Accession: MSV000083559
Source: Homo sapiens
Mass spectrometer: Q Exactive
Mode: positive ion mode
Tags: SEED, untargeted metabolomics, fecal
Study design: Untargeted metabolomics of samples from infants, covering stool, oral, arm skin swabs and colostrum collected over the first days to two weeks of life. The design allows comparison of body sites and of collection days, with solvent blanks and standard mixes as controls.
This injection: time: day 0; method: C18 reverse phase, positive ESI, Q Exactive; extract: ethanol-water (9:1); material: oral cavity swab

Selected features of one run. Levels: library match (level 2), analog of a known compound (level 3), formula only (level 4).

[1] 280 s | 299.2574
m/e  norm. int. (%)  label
57.0704  100  C4H9+
71.0858  99  C5H11+
81.0701  89  C6H9+
141.1273  80  C9H17O+ (loss of C9H18O2)
97.1012  71  C7H13+
83.0857  67  C6H11+
69.0702  56  C5H9+
95.0856  55  C7H11+
123.1168  48  C9H15+ (loss of C9H20O3)
109.1012  43  C8H13+ (loss of C10H22O3)
67.0546  39  C5H7+
111.1169  35  C8H15+ (loss of C10H20O3)
245.2263  34  C18H29+ (loss of 3 H2O)
299.2576  31  C18H35O3+ precursor
Composition C18H35O3+; not identified further. (p = 1.00)

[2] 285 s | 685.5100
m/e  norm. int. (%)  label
89.0598  100  C4H9O2+
133.0859  51  C6H13O3+
71.0858  33  C5H11+
57.0704  31  C4H9+
85.1013  21  C6H13+
87.0441  12  C4H7O2+
177.1122  12  C8H17O4+
73.0651  9  C4H9O+
117.0909  7  C6H13O2+
447.3469  5
99.1169  4
131.0702  3
69.0702  3
90.0631  3
C35H73O12+; most likely C35H72O12 as [M+H]+. No structure assigned. (p = 0.99).
Possible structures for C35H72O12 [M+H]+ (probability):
  CCCCCCCCCCCCCOCCOCCOCCOCCOCCOCCOCCOCCOCCOCCOCCO 0.30
  CC(C)CCCCCCCCCCOCCOCCOCCOCCOCCOCCOCCOCCOCCOCCOCCO 0.09
  CCCCCCC(C)CCCCCOCCOCCOCCOCCOCCOCCOCCOCCOCCOCCOCCO (in silico) 0.03
  none of these 0.58

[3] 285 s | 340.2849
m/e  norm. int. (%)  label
340.2847  100  C20H38NO3+ precursor
298.2734  77  C18H36NO2+ (loss of C2H2O)
60.0448  36  C2H6NO+
280.2630  33  C18H34NO+ (loss of C2H4O2)
299.2773  16
83.0857  14  C6H11+
142.1590  13  C9H20N+ (loss of C11H18O3)
69.0702  13  C5H9+
97.1012  12  C7H13+
95.0855  10  C7H11+
81.0700  10  C6H9+
263.2364  9  C18H31O+ (loss of C2H7NO2)
109.1012  8  C8H13+
281.2668  7
C20H38NO3+; most likely C20H37NO3 as [M+H]+. No structure assigned. Likely class: Fatty Acyls. (p = 0.80)

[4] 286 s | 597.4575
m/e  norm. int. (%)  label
89.0598  100  C4H9O2+
133.0859  52  C6H13O3+
57.0704  32  C4H9+
71.0859  31  C5H11+
85.1013  20  C6H13+
177.1122  12  C8H17O4+
87.0442  7  C4H7O2+
73.0651  7  C4H9O+
117.0910  6  C6H13O2+
447.3469  4
90.0630  3
99.1169  3
97.1013  3
69.0702  3
C31H65O10+; most likely C31H64O10 as [M+H]+. No structure assigned. (p = 0.99).
Possible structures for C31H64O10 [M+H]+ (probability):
  CCCCCCCCCCCCCOCCOCCOCCOCCOCCOCCOCCOCCOCCO 0.29
  CC(C)CCCCCCCCCCOCCOCCOCCOCCOCCOCCOCCOCCOCCO 0.06
  CCCCCCCCCCC(C)COCCOCCOCCOCCOCCOCCOCCOCCOCCO 0.03
  none of these 0.62

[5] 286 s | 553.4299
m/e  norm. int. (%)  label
89.0598  100  C4H9O2+
133.0859  48  C6H13O3+
71.0858  32  C5H11+
57.0704  31  C4H9+
85.1013  21  C6H13+
177.1121  12  C8H17O4+
73.0651  6  C4H9O+
87.0441  6  C4H7O2+
117.0910  4  C6H13O2+
90.0630  3
99.1168  3
134.0892  3
447.3469  3
69.0702  3
Composition C29H61O9+; not identified further. (p = 0.99)

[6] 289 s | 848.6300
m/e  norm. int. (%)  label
89.0598  100  C4H9O2+
133.0859  53  C6H13O3+
71.0858  36  C5H11+
57.0704  34  C4H9+
85.1013  26  C6H13+
87.0442  22  C4H7O2+
177.1122  14  C8H17O4+
117.0910  12  C6H13O2+
73.0651  10  C4H9O+
447.3473  5  C28H47O4+
131.0703  4  C6H11O3+
83.0857  4  C6H11+
69.0702  4
99.1169  4
C42H90NO15+; most likely C42H86O15 as [M+NH4]+. No structure assigned. Likely class: Organooxygen compounds. (p = 0.96).
Possible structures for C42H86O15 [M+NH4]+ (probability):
  CCCCCCCCCCCCCCOCCOCCOCCOCCOCCOCCOCCOCCOCCOCCOCCOCCOCCOCCO 0.30
  none of these 0.70

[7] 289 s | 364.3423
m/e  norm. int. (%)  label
71.0859  100  C5H11+
151.0966  95  C6H15O4+
57.0704  84  C4H9+
89.0598  78
85.1013  68  C6H13+
347.3162  23  C20H43O4+ (loss of NH3)
133.0859  21
103.0390  21  C4H7O3+
87.0442  14  C4H7O2+
103.0754  14  C5H11O2+
107.0703  13  C4H11O3+
119.0703  13  C5H11O3+
165.0759  8
147.0653  8
C20H46NO4+; most likely C20H42O4 as [M+NH4]+. No structure assigned. Likely class: Organooxygen compounds. (p = 0.99).
Possible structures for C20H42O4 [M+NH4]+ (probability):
  2-[2-(2-tetradecoxyethoxy)ethoxy]ethanol, CCCCCCCCCCCCCCOCCOCCOCCO 0.44
  none of these 0.56

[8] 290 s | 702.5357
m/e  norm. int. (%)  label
89.0598  100  C4H9O2+
133.0859  55  C6H13O3+
71.0859  24  C5H11+
57.0704  24  C4H9+
85.1013  17  C6H13+
177.1122  17  C8H17O4+
87.0442  10  C4H7O2+
73.0651  8  C4H9O+
117.0910  7  C6H13O2+
90.0630  3
134.0893  3
69.0702  3
99.1168  3
131.0703  3
C35H76NO12+; most likely C35H72O12 as [M+NH4]+. No structure assigned. (p = 0.96).
Possible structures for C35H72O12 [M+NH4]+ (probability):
  CCCCCCCCCCCCCOCCOCCOCCOCCOCCOCCOCCOCCOCCOCCOCCO 0.30
  CC(C)CCCCCCCCCCOCCOCCOCCOCCOCCOCCOCCOCCOCCOCCOCCO 0.08
  none of these 0.62

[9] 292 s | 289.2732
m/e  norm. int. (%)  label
89.0598  100
107.0703  88  C4H11O3+ (loss of C13H26)
57.0704  85  C4H9+
71.0858  78  C5H11+
85.1013  47  C6H13+
72.0891  4
90.0632  4
108.0740  3
86.1045  3
99.1168  3
58.0737  3
166.0977  2
124.0869  2
69.0702  2
C17H37O3+; most likely C17H36O3 as [M+H]+. No structure assigned. (p = 1.00).
Possible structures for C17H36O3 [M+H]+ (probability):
  2-(2-tridecoxyethoxy)ethanol, CCCCCCCCCCCCCOCCOCCO 0.27
  none of these 0.73

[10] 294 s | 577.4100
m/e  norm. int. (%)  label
397.3467  100  C28H45O+ (loss of C6H12O6)
398.3500  28
81.0701  15  C6H9+
89.0599  10
71.0859  6  C5H11+
57.0704  6  C4H9+
95.0856  5  C7H11+
133.0860  5
211.1327  5  C12H19O3+
415.3570  4  C28H47O2+ (loss of C6H10O5)
85.1013  4
149.0599  4
157.1012  4
87.0441  4
C34H57O7+; most likely C34H56O7 as [M+H]+. No structure assigned. Likely class: Steroids and steroid derivatives. (p = 0.96).
Possible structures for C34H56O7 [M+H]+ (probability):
  CC(C)C(C)CCC(C)C1CCC2C3C(=O)C=C4CC(OC5OC(CO)C(O)C(O)C5O)CCC4(C)C3CCC12C (in silico) 0.11
  CC(C)C(C)CCC(C)C1CCC2C3CC=C4CC(OC5OC(CO)C(O)C(O)C5O)CCC4(C)C3C(=O)CC12C 0.04
  none of these 0.85

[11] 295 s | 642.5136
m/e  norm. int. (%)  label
89.0598  100  C4H9O2+
133.0859  61  C6H13O3+
71.0859  50  C5H11+
57.0704  47  C4H9+
85.1013  40  C6H13+
73.0287  25
177.1121  18  C8H17O4+
103.0390  13
87.0442  11  C4H7O2+
117.0909  6  C6H13O2+
73.0651  6  C4H9O+
447.3466  5
69.0702  5  C5H9+
83.0857  5  C6H11+
Level 3: related to the [M+NH4]+ ion of Polidocanol, CCCCCCCCCCCCOCCOCCOCCOCCOCCOCCOCCOCCOCCO, with +C3H6 (+42.0470 Da). That gives C33H68O10 ([M+NH4]+). Probably C3H6 more (longer chain); the site is not known. The formula is firmer than the structure.

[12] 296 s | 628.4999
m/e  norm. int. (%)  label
89.0598  100  C4H9O2+
133.0859  58  C6H13O3+
71.0858  36  C5H11+
57.0704  31  C4H9+
85.1013  25  C6H13+
177.1121  18  C8H17O4+
73.0651  7  C4H9O+
87.0441  7  C4H7O2+
117.0910  7  C6H13O2+
90.0631  4
415.2540  4  C18H39O10+
99.1168  4  C7H15+
197.2263  3  C14H29+
83.0857  3  C6H11+
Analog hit: Polidocanol | CCCCCCCCCCCCOCCOCCOCCOCCOCCOCCOCCOCCOCCO | [M+NH4]+ | delta +28.0313 | +C2H4. That gives C32H66O10 ([M+NH4]+). Probably C2H4 more (chain two carbons longer, or two methyls); the site is not known.

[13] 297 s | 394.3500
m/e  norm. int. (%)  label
89.0598  100
195.1227  72  C8H19O5+ (loss of C13H29N)
133.0860  45
71.0859  31  C5H11+
57.0704  29  C4H9+
81.0701  21  C6H9+
85.1013  20  C6H13+
145.1012  19  C11H13+
377.3268  19  C21H45O5+ (loss of NH3)
159.1171  18  C12H15+
133.1009  12  C10H13+
147.1169  11  C11H15+
95.0855  11  C7H11+
177.1124  9
C21H48NO5+; most likely C21H44O5 as [M+NH4]+. No structure assigned. (p = 0.95).
Possible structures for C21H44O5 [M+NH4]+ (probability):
  2-[2-[2-(2-tridecoxyethoxy)ethoxy]ethoxy]ethanol, CCCCCCCCCCCCCOCCOCCOCCOCCO 0.30
  2-[2-[2-[2-(11-methyldodecoxy)ethoxy]ethoxy]ethoxy]ethanol, CC(C)CCCCCCCCCCOCCOCCOCCOCCO 0.05
  none of these 0.65

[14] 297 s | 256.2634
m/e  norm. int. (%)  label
256.2634  100  C16H34NO+ precursor
88.0758  11  C4H10NO+ (loss of C12H24)
102.0914  6  C5H12NO+ (loss of C11H22)
57.0704  5  C4H9+ (loss of C12H25NO)
74.0603  2  C3H8NO+ (loss of C13H26)
71.0858  2  C5H11+ (loss of C11H23NO)
116.1072  2  C6H14NO+ (loss of C10H20)
69.0702  1  C5H9+ (loss of C11H25NO)
85.1014  1  C6H13+ (loss of C10H21NO)
83.0858  1  C6H11+ (loss of C10H23NO)
130.1229  1  C7H16NO+ (loss of C9H18)
95.0855  1  C7H11+ (loss of C9H23NO)
97.1011  1  C7H13+ (loss of C9H21NO)
55.0548  1  C4H7+
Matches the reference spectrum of Palmitamide. Formula C16H33NO, ion [M+H]+, structure NC(=O)CCCCCCCCCCCCCCC. Shorthand FA 16:0 amide. Chain, branch and double-bond positions are not determined.

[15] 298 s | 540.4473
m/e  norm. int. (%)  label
89.0598  100
133.0859  61
71.0858  36  C5H11+
57.0704  30  C4H9+
85.1013  25  C6H13+
177.1121  19
327.2010  12  C14H31O8+
523.4203  7  C28H59O8+ (loss of NH3)
73.0651  5  C4H9O+
117.0910  5  C6H13O2+
90.0630  4
87.0441  4
59.0496  4
134.0894  3
C28H62NO8+; most likely C28H58O8 as [M+NH4]+. No structure assigned. Likely class: Organooxygen compounds. (p = 0.99).
Possible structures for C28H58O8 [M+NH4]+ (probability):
  CCCCCCCCCCCCCCOCCOCCOCCOCCOCCOCCOCCO 0.48
  none of these 0.52

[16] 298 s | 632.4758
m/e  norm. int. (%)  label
89.0598  100
133.0859  62
57.0704  29  C4H9+
71.0858  27  C5H11+
121.0648  24  C8H9O+
85.1013  19  C6H13+
333.2784  19  C22H37O2+
87.0441  16  C4H7O2+
177.1121  16
165.0911  14  C10H13O2+
289.2517  14  C20H33O+
147.0804  8  C10H11O+
209.1172  6  C12H17O3+
131.0706  5  C6H11O3+
Level 3: related to the [M+NH4]+ ion of Nonoxynol-9, CCCCCCCCCc1ccc(OCCOCCOCCOCCOCCOCCOCCOCCOCCO)cc1, with +CH2 -O (-1.9793 Da). Ion C34H66NO9+, neutral C34H62O9. The formula is firmer than the structure.

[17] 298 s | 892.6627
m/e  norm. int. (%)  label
89.0598  100  C4H9O2+
133.0859  48  C6H13O3+
71.0859  23  C5H11+
57.0704  23  C4H9+
87.0441  16  C4H7O2+
85.1014  15  C6H13+
177.1117  13  C8H17O4+
73.0652  12  C4H9O+
117.0909  9  C6H13O2+
447.3462  6  C28H47O4+
83.0858  3
69.0702  2
131.0706  2
97.1013  2
C44H94NO16+; most likely C44H90O16 as [M+NH4]+. No structure assigned. (p = 0.94).
Possible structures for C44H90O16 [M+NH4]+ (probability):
  CCCCCCCCCCCCCCOCCOCCOCCOCCOCCOCCOCCOCCOCCOCCOCCOCCOCCOCCOCCO 0.30
  none of these 0.70

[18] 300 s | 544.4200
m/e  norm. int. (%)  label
89.0598  100
133.0859  62
121.0648  49  C8H9O+
57.0704  43  C4H9+
359.2068  40  C18H31O7+ (loss of C12H27N)
165.0911  35  C10H13O2+
71.0859  31  C5H11+
85.1013  22  C6H13+
333.2787  18
177.1123  17
209.1173  16  C12H17O3+
289.2522  14  C20H33O+
147.0805  9  C10H11O+
527.3953  9  C30H55O7+ (loss of NH3)
C30H58NO7+; most likely C30H54O7 as [M+NH4]+. No structure assigned. Likely class: Benzene and substituted derivatives. (p = 1.00)

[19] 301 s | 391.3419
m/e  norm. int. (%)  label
89.0598  100
71.0859  47  C5H11+
57.0704  44  C4H9+
133.0859  42
149.0234  41
195.1227  37  C8H19O5+ (loss of C14H28)
85.1013  27  C6H13+
87.0441  11  C4H7O2+
151.0965  10  C6H15O4+
107.0704  8  C4H11O3+
177.1121  7
175.0965  5  C8H15O4+
391.3415  5  C22H47O5+ precursor
150.0268  5
Composition C22H47O5+; not identified further. (p = 1.00)

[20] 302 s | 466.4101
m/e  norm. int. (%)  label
89.0598  100
133.0859  69
71.0858  60  C5H11+
57.0704  54  C4H9+
239.1489  49  C10H23O6+
85.1013  42  C6H13+
73.0287  22  C3H5O2+
449.3842  16  C25H53O6+ (loss of NH3)
177.1122  13
421.3530  10  C23H49O6+ (loss of C2H7N)
447.3471  7
99.1167  6  C7H15+
103.0390  6  C4H7O3+
87.0440  6  C4H7O2+
C25H56NO6+; most likely C25H52O6 as [M+NH4]+. No structure assigned. (p = 0.91).
Possible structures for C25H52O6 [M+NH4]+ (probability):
  CCCCCCCCCCCCCCCOCCOCCOCCOCCOCCO 0.43
  none of these 0.57

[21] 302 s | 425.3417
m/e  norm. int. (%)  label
57.0704  100  C4H9+
425.3440  91  C29H45O2+ precursor
71.0858  82  C5H11+
81.0701  77  C6H9+
85.1014  77  C6H13+
95.0856  75  C7H11+
69.0702  70  C5H9+
109.1012  59  C8H13+
379.3360  45  C28H43+ (loss of CH2O2)
180.9897  45
107.0855  45  C8H11+
239.1786  43  C18H23+ (loss of C11H22O2)
83.0856  43  C6H11+
97.1013  39  C7H13+
Composition C29H45O2+; not identified further. (p = 0.95)

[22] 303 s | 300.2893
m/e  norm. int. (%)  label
69.0703  100  C5H9+
300.2896  100  C18H38NO2+ precursor
83.0857  93  C6H11+
97.1013  86  C7H13+
57.0704  69  C4H9+
89.0597  54
71.0858  53  C5H11+
95.0855  45  C7H11+
81.0700  42  C6H9+
111.1167  36  C8H15+ (loss of C10H23NO2)
55.0547  32  C4H7+
121.1011  31  C9H13+ (loss of C9H25NO2)
133.0860  31
109.1014  25  C8H13+ (loss of C10H25NO2)
Composition C18H38NO2+; not identified further. (p = 1.00)

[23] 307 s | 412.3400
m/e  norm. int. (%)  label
227.1280  100  C12H19O4+ (loss of C12H27N)
121.0648  76  C8H9O+
57.0704  68  C4H9+
165.0910  60  C10H13O2+
71.0858  57  C5H11+
89.0597  40
85.1014  37  C6H13+
81.0701  30  C6H9+
95.0855  27  C7H11+
133.0858  23
69.0703  21  C5H9+
93.0699  20  C7H9+
159.1170  18  C12H15+
157.1014  18  C12H13+
C24H46NO4+; most likely C24H42O4 as [M+NH4]+. No structure assigned. (p = 0.96).
Possible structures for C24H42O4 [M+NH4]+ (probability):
  2-[2-(2-dodecoxyethoxy)ethoxy]ethoxybenzene, CCCCCCCCCCCCOCCOCCOCCOc1ccccc1 0.16
  none of these 0.84

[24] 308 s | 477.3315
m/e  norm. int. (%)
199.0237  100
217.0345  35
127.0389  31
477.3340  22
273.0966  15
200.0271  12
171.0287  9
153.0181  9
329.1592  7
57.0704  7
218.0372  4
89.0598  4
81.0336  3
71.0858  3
Unassigned.

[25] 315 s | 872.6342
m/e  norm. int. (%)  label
309.2781  100  C20H37O2+
89.0598  37  C4H9O2+
133.0859  22  C6H13O3+
310.2815  18
87.0441  8  C4H7O2+
177.1117  6  C8H17O4+
69.0702  5  C5H9+
95.0854  4  C7H11+
81.0700  4  C6H9+
83.0856  4
353.3042  3
57.0704  3
109.1011  3
447.3487  3
C44H90NO15+; most likely C44H86O15 as [M+NH4]+. No structure assigned. (p = 0.91).
Possible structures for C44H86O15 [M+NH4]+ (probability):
  CCCCCCCCC=CCCCCCCCC(=O)OCCOCCOCCOCCOCCOCCOCCOCCOCCOCCOCCOCCOCCO (in silico) 0.20
  none of these 0.80

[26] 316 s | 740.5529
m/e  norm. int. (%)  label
309.2781  100  C20H37O2+
89.0598  23  C4H9O2+
310.2815  19
133.0859  14  C6H13O3+
59.0496  5  C3H7O+
177.1123  4
69.0702  3
83.0857  3
87.0441  3
81.0701  3
95.0855  3
109.1013  2
97.1012  2
117.0911  2
C38H78NO12+; most likely C38H74O12 as [M+NH4]+. No structure assigned. (p = 1.00).
Possible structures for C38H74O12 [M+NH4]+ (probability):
  CCCCCCCCC=CCCCCCCCC(=O)OCCOCCOCCOCCOCCOCCOCCOCCOCCOCCO (in silico) 0.22
  none of these 0.78

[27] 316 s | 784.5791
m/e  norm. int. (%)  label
309.2781  100  C20H37O2+
89.0598  28  C4H9O2+
310.2813  18
133.0859  17  C6H13O3+
177.1123  4  C8H17O4+
69.0703  4
95.0855  4
87.0441  3
81.0700  3
83.0857  3
55.0548  3
67.0547  2
353.3051  2
109.1014  2
C40H82NO13+; most likely C40H78O13 as [M+NH4]+. No structure assigned. (p = 0.98).
Possible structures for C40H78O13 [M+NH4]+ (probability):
  CCCCCCCCC=CCCCCCCCC(=O)OCCOCCOCCOCCOCCOCCOCCOCCOCCOCCOCCO (in silico) 0.20
  none of these 0.80

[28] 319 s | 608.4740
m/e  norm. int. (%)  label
309.2782  100  C20H37O2+
310.2815  20
89.0598  10
133.0859  6
69.0702  3
95.0856  2
83.0857  2
81.0701  2
97.1012  2
177.1123  1
55.0548  1
67.0546  1
109.1013  1
59.0496  1
C32H66NO9+; most likely C32H62O9 as [M+NH4]+. No structure assigned. Likely class: Fatty Acyls. (p = 1.00).
Possible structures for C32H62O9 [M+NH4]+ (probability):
  CCCCCCCCC=CCCCCCCCC(=O)OCCOCCOCCOCCOCCOCCOCCO (in silico) 0.17
  none of these 0.83

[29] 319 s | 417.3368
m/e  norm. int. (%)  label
341.2843  100  C24H37O+ (loss of C3H8O2)
125.0598  48  C7H9O2+
381.3141  35  C27H41O+ (loss of 2 H2O)
342.2877  32
97.0648  31  C6H9O+
69.0702  30  C5H9+
95.0855  26  C7H11+
143.0702  25  C7H11O3+
399.3230  21
81.0701  21  C6H9+
57.0704  20  C4H9+
109.1015  17  C8H13+
71.0858  16  C5H11+
83.0857  14  C6H11+
Composition C27H45O3+; not identified further. (p = 0.92)

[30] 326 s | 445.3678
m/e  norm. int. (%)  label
123.0805  100  C8H11O+
95.0856  99  C7H11+
81.0701  66  C6H9+
445.3693  63  C29H49O3+ precursor
109.1012  59  C8H13+
427.3577  56  C29H47O2+ (loss of H2O)
71.0859  51  C5H11+
69.0702  50  C5H9+
107.0856  48  C8H11+
151.0754  46  C9H11O2+
121.1011  44  C9H13+
57.0704  43  C4H9+
135.1167  39  C10H15+
85.1013  39  C6H13+
Composition C29H49O3+; not identified further. (p = 1.00)

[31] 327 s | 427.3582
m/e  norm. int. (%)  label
95.0855  100  C7H11+
427.3580  88  C29H47O2+ precursor
109.1012  83  C8H13+
81.0700  60  C6H9+
69.0702  51  C5H9+
57.0703  47  C4H9+
97.1011  41  C7H13+
121.1012  34  C9H13+
83.0856  34  C6H11+
123.1168  30  C9H15+
409.3457  27  C29H45O+ (loss of H2O)
135.1168  27  C10H15+
119.0856  24  C9H11+
107.0854  24  C8H11+
Composition C29H47O2+; not identified further. (p = 0.98)

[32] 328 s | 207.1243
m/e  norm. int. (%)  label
165.1135  100  C8H13N4+ (loss of C2H2O)
207.1243  34  C10H15N4O+ precursor
166.0975  31  C8H12N3O+ (loss of C2H3N)
148.0869  26  C8H10N3+ (loss of C2H5NO)
124.0870  22  C6H10N3+ (loss of C4H5NO)
83.0605  17  C4H7N2+ (loss of C6H8N2O)
166.1167  8
149.0709  8  C8H9N2O+ (loss of C2H6N2)
115.9641  8
84.0444  4
125.0713  3
165.0773  3
73.0647  3
150.0661  3
Composition C10H15N4O+; not identified further. (p = 1.00)

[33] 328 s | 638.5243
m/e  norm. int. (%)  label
89.0598  100
133.0860  56
57.0704  46  C4H9+
71.0858  43  C5H11+
365.3415  42
85.1013  30  C6H13+
183.1378  20  C11H19O2+
95.0855  19  C7H11+
177.1123  18
157.1219  16  C9H17O2+
227.1637  14  C13H23O3+
87.0440  14  C4H7O2+
81.0703  12  C6H9+
139.1121  12  C9H15O+
C34H72NO9+; most likely C34H68O9 as [M+NH4]+. No structure assigned. (p = 0.93).
Possible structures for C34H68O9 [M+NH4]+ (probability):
  CCCCCCCCC=CCCCCCCCCOCCOCCOCCOCCOCCOCCOCCOCCO 0.11
  CCCCCCCCC=CCCCCCCCCC(O)COCCOCCOCCOCCOCCOCCOCCO 0.06
  none of these 0.83
